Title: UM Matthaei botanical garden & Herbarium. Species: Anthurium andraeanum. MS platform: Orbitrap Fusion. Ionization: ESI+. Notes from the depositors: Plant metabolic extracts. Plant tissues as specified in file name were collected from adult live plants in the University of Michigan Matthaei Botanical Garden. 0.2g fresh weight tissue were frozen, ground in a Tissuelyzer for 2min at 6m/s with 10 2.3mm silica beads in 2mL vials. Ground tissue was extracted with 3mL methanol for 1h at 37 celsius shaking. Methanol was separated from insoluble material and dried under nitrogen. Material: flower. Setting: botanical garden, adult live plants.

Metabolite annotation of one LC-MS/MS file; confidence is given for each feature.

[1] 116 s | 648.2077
163.038[12] C9H7O3+
179.070[29] C10H11O3+
196.096[35] C10H14NO3+
316.117[43] C14H20O8+•
326.100[40] C15H18O8+•
341.101[21] C19H17O6+
358.128[100] C19H20NO6+
461.124[11] C26H21O8+
478.149[64] C26H24NO8+
648.208[93] precursor
Assignment: Ion C34H34NO12+, likely [M+H]+ of C34H33NO12; structure open. Estimated probability 0.91.

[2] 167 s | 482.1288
123.044[49] C7H7O2+
261.038[11] C13H9O6+
267.050[11] C12H11O7+
277.033[8] C13H9O7+
295.044[17] C13H11O8+
297.060[27] C13H13O8+
313.055[100] C13H13O9+
429.080[8] C21H17O10+
447.092[15] C21H19O11+
465.101[6] C21H21O12+
Assignment: Ion C21H24NO12+, likely [M+NH4]+ of C21H20O12; structure open. Estimated probability 0.99.

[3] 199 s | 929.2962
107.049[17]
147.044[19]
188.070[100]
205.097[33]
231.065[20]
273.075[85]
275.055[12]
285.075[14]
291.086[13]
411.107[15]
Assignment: Not annotated.

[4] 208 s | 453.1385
85.029[15] C4H5O2+
123.044[48] C7H7O2+
127.039[6] C6H7O3+
139.039[100] C7H7O3+
147.044[7] C9H7O2+
165.054[22] C9H9O3+
273.077[10] C15H13O5+
291.086[15] C15H15O6+
Assignment: Ion C21H25O11+, likely [M+H]+ of C21H24O11; structure open. Class: Flavonoids. Estimated probability 0.97.
Candidates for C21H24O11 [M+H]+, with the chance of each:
Catechin 7-O-glucopyranoside, OCC1OC(Oc2cc(O)c3c(c2)OC(c2ccc(O)c(O)c2)C(O)C3)C(O)C(O)C1O (0.50)
Catechin-5-O-glucoside, OCC1OC(Oc2cc(O)cc3c2CC(O)C(c2ccc(O)c(O)c2)O3)C(O)C(O)C1O (0.17)
Catechin 4'-O-glucopyranoside, OCC1OC(Oc2ccc(C3Oc4cc(O)cc(O)c4CC3O)cc2O)C(O)C(O)C1O (0.07)
Catechin 3'-glucoside, OCC1OC(Oc2cc(C3Oc4cc(O)cc(O)c4CC3O)ccc2O)C(O)C(O)C1O (0.05)
not listed (0.21)

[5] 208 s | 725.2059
107.049[31] C7H7O+
123.044[12] C7H7O2+
139.039[19] C7H7O3+
147.044[48] C9H7O2+
231.065[26] C13H11O4+
255.065[25] C15H11O4+
273.075[100] C15H13O5+
275.055[18] C14H11O6+
285.075[19] C16H13O5+
291.086[12] C15H15O6+
Assignment: Ion C36H37O16+, likely [M+H]+ of C36H36O16; structure open. Class: Flavonoids. Estimated probability 1.00.
Candidates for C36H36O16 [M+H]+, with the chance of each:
OCC1OC(OC2Cc3c(O)cc(O)c(C4c5c(O)cc(O)cc5OC(c5ccc(O)cc5)C4O)c3OC2c2ccc(O)c(O)c2)C(O)C(O)C1O (0.09)
OCC1OC(OC2C(c3ccc(O)cc3)Oc3cc(O)cc(O)c3C2c2c(O)cc(O)c3c2OC(c2ccc(O)c(O)c2)C(O)C3)C(O)C(O)C1O (0.04)
not listed (0.87)

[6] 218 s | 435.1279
85.029[58] C4H5O2+
107.049[100] C7H7O+
119.049[36] C8H7O+
123.044[27] C7H7O2+
139.039[61] C7H7O3+
147.044[23] C9H7O2+
151.039[28] C8H7O3+
245.080[25] C14H13O4+
257.080[30] C15H13O4+
273.076[44] C15H13O5+
Assignment: The ion is C21H23O10+. Estimated probability 1.00.
Candidates, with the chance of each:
Leucopelargonidin 3-O-glucoside, OCC1OC(OC2C(O)c3c(O)cc(O)cc3OC2c2ccc(O)cc2)C(O)C(O)C1O as [M+H-H2O]+ (0.11)
OCC1OC(OC2=Cc3c(O)cc(O)cc3OC2c2ccc(O)cc2)C(O)C(O)C1O as [M+H]+ (0.03)
not listed (0.86)

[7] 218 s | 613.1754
71.050[9] C4H7O+
85.029[16] C4H5O2+
129.055[7] C6H9O3+
137.023[100] C7H5O3+
179.034[14] C9H7O4+
287.055[29] C15H11O6+
305.065[84] C15H13O7+
329.065[15] C17H13O7+
431.098[6] C21H19O10+
449.108[8] C21H21O11+
Assignment: Ion C27H33O16+, likely [M+H]+ of C27H32O16; structure open. Estimated probability 0.98.
Candidates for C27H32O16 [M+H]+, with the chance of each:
CC1OC(OCC2OC(OC3=C(c4ccc(O)c(O)c4)Oc4cc(O)cc(O)c4C3O)C(O)C(O)C2O)C(O)C(O)C1O (0.06)
CC1OC(OCC2OC(OC3=Cc4c(O)cc(O)cc4OC3c3cc(O)c(O)c(O)c3)C(O)C(O)C2O)C(O)C(O)C1O (0.04)
not listed (0.90)

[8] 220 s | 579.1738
123.044[5] C7H7O2+
127.039[22] C6H7O3+
139.039[10] C7H7O3+
163.039[8] C9H7O3+
247.060[5] C13H11O5+
271.060[100] C15H11O5+
275.054[7] C14H11O6+
287.055[9] C15H11O6+
291.085[5] C15H15O6+
409.091[8]
Assignment: Ion C27H31O14+, likely [M+H]+ of C27H30O14; structure open. Estimated probability 0.95.

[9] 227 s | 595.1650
325.070[76] C18H13O6+
337.070[42] C19H13O6+
355.081[41] C19H15O7+
379.081[75]
409.091[69]
421.091[48]
427.102[61] C22H19O9+
439.102[55]
457.112[100] C23H21O10+
481.113[44] C25H21O10+
Assignment: [M+H]+, C27H30O15, O=c1cc(-c2ccc(O)cc2)oc2c(C3OC(CO)C(O)C(O)C3O)c(O)c(C3OC(CO)C(O)C(O)C3O)c(O)c12, Vicenin 2 [level 2]. (Phenylpropanoids and polyketides / Flavonoids)

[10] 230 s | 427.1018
123.044[23] C7H7O2+
139.039[82] C7H7O3+
233.044[23] C12H9O5+
247.060[22] C13H11O5+
257.044[32] C14H9O5+
275.054[67] C14H11O6+
283.060[24] C16H11O5+
287.054[100] C15H11O6+
301.070[14] C16H13O6+
409.091[49] C22H17O8+
Assignment: Ion C22H19O9+, likely [M+H]+ of C22H18O9; structure open. Estimated probability 0.96.

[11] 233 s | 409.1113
123.045[7] C7H7O2+
185.042[70] C6H10NaO5+
245.045[5]
247.057[37] C11H12NaO5+
259.062[7]
271.062[7]
283.061[10] C16H11O5+
287.055[37] C15H11O6+
381.098[6]
409.110[100] precursor
Assignment: Ion C17H22NaO10+, likely [M+Na]+ of C17H22O10; structure open. Estimated probability 0.93.

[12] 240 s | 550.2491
85.065[18] C5H9O+
167.107[20] C10H15O2+
191.106[70] C12H15O2+
209.117[100] C12H17O3+
251.128[18] C14H19O4+
269.138[24] C14H21O5+
317.138[45]
335.148[89]
353.159[47] C18H25O7+
371.170[42] C18H27O8+
Assignment: Ion C24H40NO13+, likely [M+NH4]+ of C24H36O13; structure open. Estimated probability 0.96.

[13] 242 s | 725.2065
107.049[70] C7H7O+
119.049[28] C8H7O+
123.044[35] C7H7O2+
139.039[42] C7H7O3+
147.044[27] C9H7O2+
231.065[33] C13H11O4+
257.080[43] C15H13O4+
273.075[100] C15H13O5+
287.054[35] C15H11O6+
409.092[27] C22H17O8+
Assignment: Ion C36H37O16+, likely [M+H]+ of C36H36O16; structure open. Class: Flavonoids. Estimated probability 0.98.
Candidates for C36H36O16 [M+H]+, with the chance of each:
OCC1OC(OC2Cc3c(O)cc(O)c(C4c5c(O)cc(O)cc5OC(c5ccc(O)cc5)C4O)c3OC2c2ccc(O)c(O)c2)C(O)C(O)C1O (0.09)
OCC1OC(OC2C(c3ccc(O)cc3)Oc3cc(O)cc(O)c3C2c2c(O)cc(O)c3c2OC(c2ccc(O)c(O)c2)C(O)C3)C(O)C(O)C1O (0.04)
not listed (0.87)

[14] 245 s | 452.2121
85.029[52] C4H5O2+
105.019[100] C3H5O4+
107.086[60] C8H11+
123.117[19] C9H15+
127.039[75] C6H7O3+
133.101[17] C10H13+
145.050[29] C6H9O4+
151.112[65] C10H15O+
169.122[40] C10H17O2+
231.049[29]
Assignment: Ion C19H34NO11+, likely [M+NH4]+ of C19H30O11; structure open. Estimated probability 0.98.

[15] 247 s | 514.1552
139.039[5] C7H7O3+
151.039[100] C8H7O3+
167.034[26] C8H7O4+
169.049[54] C8H9O4+
Assignment: Ion C22H28NO13+, likely [M+NH4]+ of C22H24O13; structure open. Class: Tannins. Estimated probability 0.98.
Candidates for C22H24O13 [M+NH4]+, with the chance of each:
COc1cc(C(=O)Oc2cc(OC3OC(CO)C(O)C(O)C3O)cc(O)c2CC(=O)O)ccc1O (0.12)
not listed (0.88)

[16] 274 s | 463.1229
313.070[100] C17H13O6+
343.081[94] C18H15O7+
353.101[13] C20H17O6+
367.081[66] C20H15O7+
391.081[13] C22H15O7+
397.091[28] C21H17O8+
409.091[37] C22H17O8+
427.102[38] C22H19O9+
445.112[18] C22H21O10+
463.122[13] precursor
Assignment: The ion is C22H23O11+. Class: Flavonoids. Estimated probability 1.00.

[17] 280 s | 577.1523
127.039[39] C6H7O3+
163.038[40] C9H7O3+
247.060[44] C13H11O5+
287.054[39] C15H11O6+
391.081[37]
409.091[100] C22H17O8+
439.100[41]
457.112[43] C23H21O10+
481.113[73] C25H21O10+
541.133[54] C27H25O12+
Assignment: The ion is C27H29O14+. Estimated probability 1.00.
Candidates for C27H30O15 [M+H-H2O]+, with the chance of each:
Vicenin 2, O=c1cc(-c2ccc(O)cc2)oc2c(C3OC(CO)C(O)C(O)C3O)c(O)c(C3OC(CO)C(O)C(O)C3O)c(O)c12 (0.20)
O=c1c(-c2ccc(O)cc2)coc2c(C3OC(CO)C(O)C(O)C3O)c(O)c(C3OC(CO)C(O)C(O)C3O)c(O)c12 (0.06)
not listed (0.74)

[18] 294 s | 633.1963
123.044[17] C7H7O2+
135.044[18] C8H7O2+
139.039[66] C7H7O3+
163.039[100] C9H7O3+
181.086[77] C10H13O3+
205.086[10] C12H13O3+
273.075[10] C15H13O5+
283.060[14] C16H11O5+
301.071[40] C16H13O6+
343.118[21] C19H19O6+
Assignment: Ion C34H33O12+, likely [M+H]+ of C34H32O12; structure open. Estimated probability 0.97.

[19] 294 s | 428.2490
57.034[11] C3H5O+
69.034[15] C4H5O+
73.029[48] C3H5O2+
85.029[92] C4H5O2+
97.029[53] C5H5O2+
115.039[59] C5H7O3+
127.039[47] C6H7O3+
133.049[25] C5H9O4+
145.049[100] C6H9O4+
163.060[37] C6H11O5+
Assignment: Ion C18H38NO10+, likely [M+NH4]+ of C18H34O10; structure open. Class: Fatty Acyls. Estimated probability 1.00.
Candidates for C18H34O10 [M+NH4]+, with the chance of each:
CCCCCCCOC1OC(COC2OCC(O)C(O)C2O)C(O)C(O)C1O (in silico) (0.20)
not listed (0.80)

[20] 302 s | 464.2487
73.029[12] C3H5O2+
85.029[9] C4H5O2+
93.070[47] C7H9+
97.029[12] C5H5O2+
107.086[92] C8H11+
115.039[20] C5H7O3+
133.049[8] C5H9O4+
135.117[100] C10H15+
145.049[11] C6H9O4+
152.143[8] C10H18N+
Assignment: CC1(C)C2CC=C(COC3OC(COC4OCC(O)(CO)C4O)C(O)C(O)C3O)C1C2 or a close isomer (C21H34O10, [M+NH4]+). Estimated probability 0.95.
Candidates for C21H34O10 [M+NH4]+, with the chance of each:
CC1(C)C2CC=C(COC3OC(COC4OC(CO)C(O)C4O)C(O)C(O)C3O)C1C2 (0.09)
CC1(C)C2CC=C(COC3OC(COC4OCC(O)(CO)C4O)C(O)C(O)C3O)C1C2 (0.09)
CC1(C)C2C=C(COC3OC(COC4OCC(O)(CO)C4O)C(O)C(O)C3O)CC1C2 (0.08)
CC1(C)C2CC=C(COC3OC(COC4OCC(O)C(O)C4O)C(O)C(O)C3O)C1C2 (0.05)
not listed (0.69)

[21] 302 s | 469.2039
333.079[10] C11H18NaO10+
335.094[22] C11H20NaO10+
469.204[100] precursor
Assignment: Ion C21H34NaO10+, likely [M+Na]+ of C21H34O10; structure open. Class: Prenol lipids. Estimated probability 0.98.
Candidates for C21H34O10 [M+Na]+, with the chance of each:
CC1(C)C2CC=C(COC3OC(COC4OC(CO)C(O)C4O)C(O)C(O)C3O)C1C2 (0.06)
CC1(C)C2C=C(COC3OC(COC4OCC(O)(CO)C4O)C(O)C(O)C3O)CC1C2 (0.04)
not listed (0.90)

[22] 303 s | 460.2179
57.034[20] C3H5O+
73.029[74] C3H5O2+
85.029[29] C4H5O2+
97.029[35] C5H5O2+
115.039[56] C5H7O3+
127.039[19] C6H7O3+
133.050[15] C5H9O4+
145.049[24] C6H9O4+
149.096[100] C10H13O+
173.097[15] C12H13O+
Assignment: Ion C21H34NO10+, likely [M+NH4]+ of C21H30O10; structure open. Class: Fatty Acyls. Estimated probability 0.96.

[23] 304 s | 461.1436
311.091[100] C18H15O5+
337.106[7] C20H17O5+
341.101[41] C19H17O6+
351.122[15] C21H19O5+
365.101[47] C21H17O6+
377.101[8] C22H17O6+
389.101[15] C23H17O6+
395.112[15] C22H19O7+
407.112[22] C23H19O7+
425.122[25] C23H21O8+
Assignment: The ion is C23H25O10+. Estimated probability 1.00.

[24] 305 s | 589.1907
85.029[7] C4H5O2+
311.091[62] C18H15O5+
337.106[7] C20H17O5+
365.101[100] C21H17O6+
377.101[10] C22H17O6+
389.102[8]
395.112[27] C22H19O7+
407.112[36] C23H19O7+
425.122[34] C23H21O8+
443.133[37] C23H23O9+
Assignment: The ion is C29H33O13+. Class: Flavonoids. Estimated probability 1.00.

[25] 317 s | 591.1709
321.075[37] C19H13O5+
351.085[42] C20H15O6+
405.096[50]
423.107[100] C23H19O8+
435.107[38]
441.117[41] C23H21O9+
453.119[46] C24H21O9+
471.127[49] C24H23O10+
495.128[86] C26H23O10+
555.150[55] C28H27O12+
Assignment: Ion C28H31O14+, likely [M+H]+ of C28H30O14; structure open. Class: Flavonoids. Estimated probability 0.99.

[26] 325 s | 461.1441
311.091[100] C18H15O5+
337.106[7] C20H17O5+
341.101[42] C19H17O6+
351.122[14] C21H19O5+
365.101[49] C21H17O6+
377.101[8] C22H17O6+
389.101[15] C23H17O6+
395.112[16] C22H19O7+
407.112[23] C23H19O7+
425.122[27] C23H21O8+
Assignment: The ion is C23H25O10+. Estimated probability 1.00.

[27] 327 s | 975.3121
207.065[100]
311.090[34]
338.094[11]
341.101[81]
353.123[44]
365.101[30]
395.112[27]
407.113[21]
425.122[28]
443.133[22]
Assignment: No confident match or formula.

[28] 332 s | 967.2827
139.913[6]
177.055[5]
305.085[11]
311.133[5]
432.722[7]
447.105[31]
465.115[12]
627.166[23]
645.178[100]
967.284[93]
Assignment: Unassigned.

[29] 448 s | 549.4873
81.070[5] C6H9+
83.086[17] C6H11+
85.102[9] C6H13+
95.086[10] C7H11+
97.101[18] C7H13+
109.102[7] C8H13+
111.117[8] C8H15+
125.133[4] C9H17+
239.237[10] C16H31O+
549.487[100] precursor
Assignment: The ion is C35H65O4+. Estimated probability 0.99.

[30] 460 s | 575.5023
57.071[28] C4H9+
67.055[24] C5H7+
69.070[17] C5H9+
71.086[23] C5H11+
81.070[37] C6H9+
83.086[25] C6H11+
95.086[42] C7H11+
97.101[19] C7H13+
109.101[22] C8H13+
575.502[100] precursor
Assignment: Ion C37H67O4+, likely [M+H-H2O]+ of C37H68O5; structure open. Estimated probability 0.95.

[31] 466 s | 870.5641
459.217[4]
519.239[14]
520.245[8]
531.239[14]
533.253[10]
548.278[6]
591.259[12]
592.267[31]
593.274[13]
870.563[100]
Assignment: Unassigned.

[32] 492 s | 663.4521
439.202[25] C26H32O4P+
495.265[100] C30H40O4P+
551.328[69] C34H48O4P+
607.390[37] C38H56O4P+
663.454[10] precursor
Assignment: [M+H]+, C42H63O4P, CC(C)(C)c1ccc(OP(=O)(Oc2ccc(C(C)(C)C)cc2C(C)(C)C)Oc2ccc(C(C)(C)C)cc2C(C)(C)C)c(C(C)(C)C)c1, Tris(2,4-di-tert-butylphenyl)phosphate [level 2]. Compound class: Organic phosphoric acids and derivatives.

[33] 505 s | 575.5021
57.071[23] C4H9+
67.055[21] C5H7+
69.070[17] C5H9+
71.086[20] C5H11+
81.070[38] C6H9+
83.086[22] C6H11+
95.086[43] C7H11+
97.101[16] C7H13+
109.101[24] C8H13+
575.502[100] precursor
Assignment: Ion C37H67O4+, likely [M+H-H2O]+ of C37H68O5; structure open. Class: Glycerolipids. Estimated probability 0.95.
